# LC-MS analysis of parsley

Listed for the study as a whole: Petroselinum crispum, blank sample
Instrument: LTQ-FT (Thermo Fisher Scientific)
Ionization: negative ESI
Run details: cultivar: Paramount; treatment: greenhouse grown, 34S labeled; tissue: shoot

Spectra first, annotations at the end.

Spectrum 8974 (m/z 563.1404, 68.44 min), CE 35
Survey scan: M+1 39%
(269.0664,999) [C12H13O7-]
(311.1830,32)
(431.2557,198)
(443.2501,49)
Spectrum 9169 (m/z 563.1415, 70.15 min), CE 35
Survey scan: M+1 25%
(269.0507,999) [C8H13O10-]
(311.0632,37)
(365.3494,30)
(431.1050,204)
(443.1763,36)
Spectrum 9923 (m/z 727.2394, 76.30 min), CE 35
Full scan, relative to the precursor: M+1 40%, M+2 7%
(341.1347,170)
(371.1849,116) [C22H27O5-]
(409.2521,110)
(457.3344,92)
(501.1979,852)
(515.2225,129) [C32H32FO5-]
(519.1677,151)
(533.2320,100)
(537.2800,80) [C36H38FO3-]
(551.1213,999)
(679.5655,75)
(680.2281,238) [C36H42BrFN2O5-•]
(683.2933,86)
(709.2292,250) [C37H43BrFN2O6- (loss of H2O)]
Spectrum 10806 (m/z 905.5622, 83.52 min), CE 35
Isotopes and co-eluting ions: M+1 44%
(287.0954,105)
(452.2778,891) [C21H43NO7P-]
(453.3660,999)
(546.7318,50)
(644.0400,84)
(694.1391,82)
(710.1001,86)
(760.4007,53)
(774.1072,93)
(845.1171,210)
(861.8754,50)
(865.9930,53)
(885.9288,256)
(890.4696,81)
Spectrum 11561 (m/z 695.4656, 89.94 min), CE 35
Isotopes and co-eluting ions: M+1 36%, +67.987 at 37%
(279.2332,999) [C18H31O2-]
(415.2249,803) [C21H36O6P-]
(416.4295,45)
(432.2325,32)
(433.3452,227) [C24H50O4P-]
(443.2679,39)
(461.3339,86)
(631.0980,416)
(677.3062,94)
Spectrum 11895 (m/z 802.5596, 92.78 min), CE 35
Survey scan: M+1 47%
(742.4671,966)
(743.4889,999) [C40H72O10P- (loss of C3H9N)]

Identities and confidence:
8974 (563.1404): Composition C26H27O14-; not identified further.
Possible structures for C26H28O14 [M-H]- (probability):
  Schaftoside, O=c1cc(-c2ccc(O)cc2)oc2c(C3OCC(O)C(O)C3O)c(O)c(C3OC(CO)C(O)C(O)C3O)c(O)c12 (0.13)
  Isoschaftoside, O=c1cc(-c2ccc(O)cc2)oc2c(C3OC(CO)C(O)C(O)C3O)c(O)c(C3OCC(O)C(O)C3O)c(O)c12 (0.03)
  other (0.84)
9169 (563.1415): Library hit: Apiin; C26H28O14; [M-H]-; OC1C(OC2C(Oc3cc(O)c4c(=O)cc(-c5ccc(O)cc5)oc4c3)OC(CO)C(O)C2O)OCC1(O)CO. Isomers are not excluded.
9923 (727.2394): Precursor ion composition C37H45BrFN2O7-; no structure assigned.
10806 (905.5622): Composition C42H87N2O14P2-; not identified further. This ion alone may not settle the call. Estimated probability 0.98.
11561 (695.4656): Composition C39H68O8P-; not identified further. Estimated probability 0.98.
11895 (802.5596): Composition C43H81NO10P-; not identified further. Likely class: Glycerophospholipids.
